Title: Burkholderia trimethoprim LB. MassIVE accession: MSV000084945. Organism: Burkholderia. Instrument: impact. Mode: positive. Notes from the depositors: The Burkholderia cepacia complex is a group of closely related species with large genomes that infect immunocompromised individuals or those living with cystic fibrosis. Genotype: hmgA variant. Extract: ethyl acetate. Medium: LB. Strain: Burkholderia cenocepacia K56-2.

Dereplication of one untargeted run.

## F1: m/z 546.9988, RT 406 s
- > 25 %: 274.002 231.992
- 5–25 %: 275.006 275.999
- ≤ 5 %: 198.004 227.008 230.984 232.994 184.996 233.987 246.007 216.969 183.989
Unassigned.

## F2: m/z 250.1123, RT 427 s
- > 25 %: 182.049 [C6H8N5S+ (C5H8 lost)] 250.112 [C11H16N5S+ (precursor)] 134.046 [C5H4N5+]
- 5–25 %: 165.022 [C6H5N4S+ (C5H11N lost)] 194.049 [C7H8N5S+ (C4H8 lost)] 183.051
- ≤ 5 %: 107.035 [C4H3N4+] 167.025 109.051 135.048 184.045 152.056 69.070
Likely formula C11H15N5S ([M+H]+, ion C11H16N5S+). Estimated probability 0.98.
Possible structures for C11H15N5S [M+H]+ (probability): N-(3-methylbut-2-enyl)-2-methylsulfanyl-7H-purin-6-amine, CSc1nc(NCC=C(C)C)c2[nH]cnc2n1 0.34 | something else 0.66

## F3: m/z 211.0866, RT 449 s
- > 25 %: 211.086 [C13H11N2O+ (precursor)] 169.076 [C11H9N2+ (C2H2O lost)] 193.076 [C13H9N2+ (H2O lost)]
- 5–25 %: 167.060 [C11H7N2+ (C2H4O lost)] 170.079 194.079 86.096 70.065 98.060
- ≤ 5 %: 168.067 154.074 115.054 192.068 166.065 [C12H8N+ (CH3NO lost)] 183.149 140.049 142.065 185.070 [C11H9N2O+ (C2H2 lost)]
Level 3: C13H10N2O | [M+H]+ | 1-acetyl beta carboline or isomer | CC(=O)c1nccc2c1[nH]c1ccccc12

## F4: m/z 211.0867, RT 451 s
- > 25 %: 211.086 [C13H11N2O+ (precursor)] 169.076 [C11H9N2+ (C2H2O lost)] 193.076 [C13H9N2+ (H2O lost)]
- 5–25 %: 167.061 [C11H7N2+ (C2H4O lost)] 170.079 194.079
- ≤ 5 %: 115.054 168.066 70.065 192.068 98.060 86.096 154.073 166.065 [C12H8N+ (CH3NO lost)] 140.050 142.064 185.070 [C11H9N2O+ (C2H2 lost)] 138.128
C13H10N2O, [M+H]+: 1-acetyl beta carboline or an isomer (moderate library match). CC(=O)c1nccc2c1[nH]c1ccccc12

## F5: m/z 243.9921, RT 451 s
- > 25 %: 243.992 [C9H10NOS3+ (precursor)] 213.945 [C7H4NOS3+ (C2H6 lost)] 228.969 [C8H7NOS3+•]
- 5–25 %: 185.950 [C6H4NS3+ (C3H6O lost)] 100.075 215.941 195.988 [C8H6NOS2+ (CH4S lost)] 181.973 [C7H4NOS2+ (C2H6S lost)] 214.948 196.997
- ≤ 5 %: 152.016 [C7H6NOS+ (C2H4S2 lost)] 230.965 229.970 164.017 [C8H6NOS+ (CH4S2 lost)] 120.081 [C8H10N+] 226.218 167.994
Likely formula C9H9NOS3 ([M+H]+, ion C9H10NOS3+). Estimated probability 0.99.
Possible structures for C9H9NOS3 [M+H]+ (probability): CSc1nc2ccc(O)c(SC)c2s1 (in silico) 0.08 | CSc1cc(O)c2nc(SC)sc2c1 (in silico) 0.05 | CSc1nc2c(SC)cc(O)cc2s1 (in silico) 0.03 | something else 0.84

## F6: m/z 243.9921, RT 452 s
- > 25 %: 243.991 [C9H10NOS3+ (precursor)] 213.945 [C7H4NOS3+ (C2H6 lost)] 228.968 [C8H7NOS3+•]
- 5–25 %: 195.989 [C8H6NOS2+ (CH4S lost)] 185.950 [C6H4NS3+ (C3H6O lost)] 100.075 196.996 214.948 215.941 229.971
- ≤ 5 %: 120.080 [C8H10N+] 181.972 [C7H4NOS2+ (C2H6S lost)] 230.965 152.016 [C7H6NOS+ (C2H4S2 lost)] 164.017 [C8H6NOS+ (CH4S2 lost)] 194.981 167.993 154.073
Likely formula C9H9NOS3 ([M+H]+, ion C9H10NOS3+). Estimated probability 0.99.
Possible structures for C9H9NOS3 [M+H]+ (probability): CSc1nc2ccc(O)c(SC)c2s1 (in silico) 0.08 | CSc1cc(O)c2nc(SC)sc2c1 (in silico) 0.05 | CSc1nc2c(SC)cc(O)cc2s1 (in silico) 0.03 | something else 0.84

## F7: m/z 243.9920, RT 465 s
- > 25 %: 243.992 [C9H10NOS3+ (precursor)] 195.989 [C8H6NOS2+ (CH4S lost)] 228.968 [C8H7NOS3+•]
- 5–25 %: 194.980 [C8H5NOS2+•] 166.986 [C7H5NS2+•] 196.993 167.993 [C7H6NS2+ (C2H4OS lost)] 197.984 120.081 [C8H10N+]
- ≤ 5 %: 100.075
Likely formula C9H9NOS3 ([M+H]+, ion C9H10NOS3+). Estimated probability 0.98.
Possible structures for C9H9NOS3 [M+H]+ (probability): CSc1c(O)cc2scnc2c1SC (in silico) 0.07 | CSc1nc2ccc(O)c(SC)c2s1 (in silico) 0.04 | something else 0.89

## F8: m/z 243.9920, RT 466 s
- > 25 %: 243.992 [C9H10NOS3+ (precursor)] 195.989 [C8H6NOS2+ (CH4S lost)] 228.968 [C8H7NOS3+•]
- 5–25 %: 194.981 [C8H5NOS2+•] 196.992 166.986 [C7H5NS2+•] 197.985 167.993 [C7H6NS2+ (C2H4OS lost)]
- ≤ 5 %: 120.080 [C8H10N+] 230.964 154.072 181.972
Likely formula C9H9NOS3 ([M+H]+, ion C9H10NOS3+). Estimated probability 0.98.
Possible structures for C9H9NOS3 [M+H]+ (probability): CSc1c(O)cc2scnc2c1SC (in silico) 0.07 | CSc1nc2ccc(O)c(SC)c2s1 (in silico) 0.04 | something else 0.89

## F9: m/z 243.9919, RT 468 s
- > 25 %: 195.988 [C8H6NOS2+ (CH4S lost)] 243.991 [C9H10NOS3+ (precursor)] 228.968 [C8H7NOS3+•]
- 5–25 %: 194.981 [C8H5NOS2+•] 196.992 166.985 [C7H5NS2+•] 167.992 [C7H6NS2+ (C2H4OS lost)] 197.984
- ≤ 5 %: 120.081 229.971 152.016 182.981 230.963 181.973 70.065 154.075
Likely formula C9H9NOS3 ([M+H]+, ion C9H10NOS3+). Estimated probability 0.98.
Possible structures for C9H9NOS3 [M+H]+ (probability): CSc1c(O)cc2scnc2c1SC (in silico) 0.07 | CSc1nc2ccc(O)c(SC)c2s1 (in silico) 0.04 | something else 0.89

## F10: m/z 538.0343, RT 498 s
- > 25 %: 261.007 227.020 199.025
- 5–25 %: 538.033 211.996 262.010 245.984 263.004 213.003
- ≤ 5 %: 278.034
Unknown.

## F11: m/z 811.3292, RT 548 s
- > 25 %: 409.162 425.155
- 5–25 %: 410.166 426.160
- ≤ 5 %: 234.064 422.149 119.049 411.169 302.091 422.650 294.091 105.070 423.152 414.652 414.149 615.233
Not annotated.

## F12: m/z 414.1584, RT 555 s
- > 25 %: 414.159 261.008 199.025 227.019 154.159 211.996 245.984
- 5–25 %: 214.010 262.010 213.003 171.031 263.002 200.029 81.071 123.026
No confident match or formula.

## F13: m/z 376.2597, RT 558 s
- > 25 %: 376.259 [C21H34N3O3+ (precursor)]
- 5–25 %: 292.202 [C16H26N3O2+ (C5H8O lost)] 209.128 [C11H17N2O2+] 302.186 [C17H24N3O2+ (C4H10O lost)] 275.176 [C16H23N2O2+] 218.128 [C12H16N3O+] 293.188 [C19H23N3+•] 208.144 [C11H18N3O+]
- ≤ 5 %: 125.071 [C6H9N2O+] 126.055 [C6H8NO2+] 303.189 219.113 [C12H15N2O2+] 210.131 191.117 [C11H15N2O+] 276.179 294.191 210.114 274.191 [C16H24N3O+]
Composition C21H34N3O3+; not identified further. Estimated probability 0.94.

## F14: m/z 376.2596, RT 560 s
- > 25 %: 376.259 [C21H34N3O3+ (precursor)]
- 5–25 %: 292.202 [C16H26N3O2+ (C5H8O lost)] 302.186 [C17H24N3O2+ (C4H10O lost)] 209.128 [C11H17N2O2+] 275.175 [C16H23N2O2+] 293.187 218.129 [C12H16N3O+]
- ≤ 5 %: 208.145 [C11H18N3O+] 303.189 125.071 [C6H9N2O+] 126.055 [C6H8NO2+] 219.113 [C12H15N2O2+] 210.131 276.179 191.118 [C11H15N2O+] 210.114 294.190 274.191 [C16H24N3O+]
Composition C21H34N3O3+; not identified further. Likely class: Benzene and substituted derivatives. Estimated probability 0.94.

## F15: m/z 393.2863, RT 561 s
- > 25 %: 376.259 [C21H34N3O3+ (NH3 lost)] 302.186 [C19H26O3+•]
- 5–25 %: 377.263 275.176 [C16H23N2O2+] 292.201 [C16H26N3O2+] 293.186 [C16H25N2O3+] 209.129 [C11H17N2O2+] 217.114
- ≤ 5 %: 303.189 218.128 [C12H16N3O+] 276.178 378.265 208.110 219.112
Composition C21H37N4O3+; not identified further. Estimated probability 0.97.

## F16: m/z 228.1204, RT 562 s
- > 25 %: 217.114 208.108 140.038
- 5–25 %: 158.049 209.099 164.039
No annotation.

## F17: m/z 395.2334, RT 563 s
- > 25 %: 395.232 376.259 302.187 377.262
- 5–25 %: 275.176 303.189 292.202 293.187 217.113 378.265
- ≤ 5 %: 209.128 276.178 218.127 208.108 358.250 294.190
No annotation.

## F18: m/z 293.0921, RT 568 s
- > 25 %: 205.076 [C14H9N2+ (C3H4O3 lost)] 233.071 [C15H9N2O+ (C2H4O2 lost)] 293.092 [C17H13N2O3+ (precursor)]
- 5–25 %: 261.066 [C16H9N2O2+ (CH4O lost)] 206.079 234.075 279.077 251.081 [C15H11N2O2+ (C2H2O lost)]
Likely formula C17H12N2O3 ([M+H]+, ion C17H13N2O3+). Estimated probability 0.98.
Possible structures for C17H12N2O3 [M+H]+ (probability): Phaitanthrin e, COC(=O)c1c2ccccc2n2c(=O)c3ccccc3[nH]c12 0.08 | COC(=O)c1cc(O)c2nccc3c2c1Nc1ccccc1-3 (in silico) 0.07 | COC(=O)c1cccc2c1[nH]c1c(=O)c3ccccc3[nH]c12 0.06 | methyl 1-(furan-3-yl)-9H-pyrido[3,4-b]indole-3-carboxylate, COC(=O)c1cc2c([nH]c3ccccc32)c(-c2ccoc2)n1 0.04 | something else 0.75

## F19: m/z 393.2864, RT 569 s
- > 25 %: 376.259 [C21H34N3O3+ (NH3 lost)] 302.186 [C19H26O3+•] 377.263
- 5–25 %: 275.175 [C16H23N2O2+] 292.202 [C16H26N3O2+] 293.187 209.128 [C11H17N2O2+] 303.190
- ≤ 5 %: 218.128 [C12H16N3O+] 217.114 276.179 358.248 378.263 208.108 348.160 219.112 294.190
Composition C21H37N4O3+; not identified further. Estimated probability 0.97.

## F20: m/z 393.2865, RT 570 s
- > 25 %: 376.259 [C21H34N3O3+ (NH3 lost)] 302.187 [C19H26O3+•]
- 5–25 %: 377.263 275.175 [C16H23N2O2+] 292.202 [C16H26N3O2+] 293.186 [C16H25N2O3+] 209.128 [C11H17N2O2+] 303.189 218.128 [C12H16N3O+]
- ≤ 5 %: 217.114 208.108 378.267 219.114 294.189 358.248 330.146
Composition C21H37N4O3+; not identified further. Estimated probability 0.97.

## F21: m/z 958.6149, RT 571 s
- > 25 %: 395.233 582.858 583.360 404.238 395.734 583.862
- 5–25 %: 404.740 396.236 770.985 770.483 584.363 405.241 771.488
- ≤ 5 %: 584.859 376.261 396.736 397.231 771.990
Not annotated.

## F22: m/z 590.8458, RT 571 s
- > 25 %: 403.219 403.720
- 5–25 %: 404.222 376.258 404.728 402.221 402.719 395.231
Not annotated.

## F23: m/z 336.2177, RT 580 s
- > 25 %: 136.076 [C8H10NO+ tyrosine immonium] 182.081 [C9H12NO3+] 165.055 [C9H9O3+]
- 5–25 %: 123.044 [C7H7O2+] 119.049 [C8H7O+] 147.044 [C9H7O2+] 288.015 183.084 137.079 91.054 [C7H7+ benzyl/tropylium] 336.218 [C19H30NO4+ (precursor)] 95.086 [C7H11+] 166.059
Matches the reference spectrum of C10:0 N-Acyl Tyrosine. Formula C19H29NO4, ion [M+H]+, structure Oc1ccc(CC(NC(=O)CCCCCCCCC)C(=O)O)cc1.

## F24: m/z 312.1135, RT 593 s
- > 25 %: 167.060 [C11H7N2+] 312.113 [C20H14N3O+ (precursor)] 185.071 [C11H9N2O+]
- 5–25 %: 168.063 195.055 [C12H7N2O+] 140.049 [C10H6N+]
Likely formula C20H13N3O ([M+H]+, ion C20H14N3O+). Estimated probability 0.99.
Possible structures for C20H13N3O [M+H]+ (probability): (1H-Indol-3-yl)(9H-pyrido[3,4-b]indol-1-yl)methanone, O=C(c1c[nH]c2ccccc12)c1nccc2c1[nH]c1ccccc12 0.50 | Marinoquinoline F, O=C(c1c[nH]c2ccccc12)c1nc2ccccc2c2cc[nH]c12 0.12 | something else 0.38

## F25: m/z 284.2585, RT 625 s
- > 25 %: 238.253 [C16H32N+ (CH2O2 lost)] 284.258 [C17H34NO2+ (precursor)] 95.085 [C7H11+]
- 5–25 %: 239.256 81.070 [C6H9+] 109.101 [C8H13+] 83.085 [C6H11+] 97.101 [C7H13+]
- ≤ 5 %: 67.054 [C5H7+] 69.070 [C5H9+] 123.117 [C9H15+] 236.073 84.081 79.055 98.097 96.089 221.227 137.132
Likely formula C17H33NO2 ([M+H]+, ion C17H34NO2+). Estimated probability 0.96.
Possible structures for C17H33NO2 [M+H]+ (probability): CCCCCCCCCCCC1CCCC(C(=O)O)N1 (in silico) 0.09 | CCCCCCC=CCCCCCCCC(N)C(=O)O (in silico) 0.08 | 5-dodecylpyrrolidine-2-carboxylic acid, CCCCCCCCCCCCC1CCC(C(=O)O)N1 0.08 | something else 0.75

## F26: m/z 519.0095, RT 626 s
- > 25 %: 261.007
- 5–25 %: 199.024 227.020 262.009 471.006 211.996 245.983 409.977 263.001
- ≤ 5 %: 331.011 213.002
Unassigned.

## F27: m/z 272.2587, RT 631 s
- > 25 %: 226.253 [C15H32N+ (CH2O2 lost)] 272.258 [C16H34NO2+ (precursor)]
- 5–25 %: 227.256 83.085 [C6H11+]
- ≤ 5 %: 97.101 69.070 167.060 228.259
Composition C16H34NO2+; not identified further. Likely class: Carboxylic acids and derivatives. Estimated probability 1.00.

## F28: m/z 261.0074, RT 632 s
- > 25 %: 261.007 [C10H13O2S3+ (precursor)] 199.024 [C9H11OS2+ (CH2OS lost)] 227.019 [C10H11O2S2+ (H2S lost)] 211.996 [C9H8O2S2+•] 230.961 [C8H7O2S3+ (C2H6 lost)] 213.003 [C9H9O2S2+ (CH4S lost)] 184.001 [C8H8OS2+•] 245.984 [C9H10O2S3+•]
- 5–25 %: 123.026 [C7H7S+] 124.034 [C7H8S+•] 171.029 [C8H11S2+ (C2H2O2S lost)] 214.011 [C9H10O2S2+•] 202.965 [C7H7OS3+ (C3H6O lost)] 156.006 [C7H8S2+•] 228.023 185.009 [C8H9OS2+ (C2H4OS lost)] 138.050 [C8H10S+•] 198.988 [C8H7O2S2+ (C2H6S lost)]
Likely formula C10H12O2S3 ([M+H]+, ion C10H13O2S3+). Estimated probability 0.99.
Possible structures for C10H12O2S3 [M+H]+ (probability): CSC1=C(C)C(=O)C(SC)=C(SC)C1=O 0.30 | CSC1=C(C)C(SC)=C(SC)C(=O)C1=O (in silico) 0.03 | something else 0.67

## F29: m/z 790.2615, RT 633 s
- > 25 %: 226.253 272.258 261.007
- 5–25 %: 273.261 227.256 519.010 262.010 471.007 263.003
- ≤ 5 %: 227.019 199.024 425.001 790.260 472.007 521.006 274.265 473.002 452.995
No annotation.
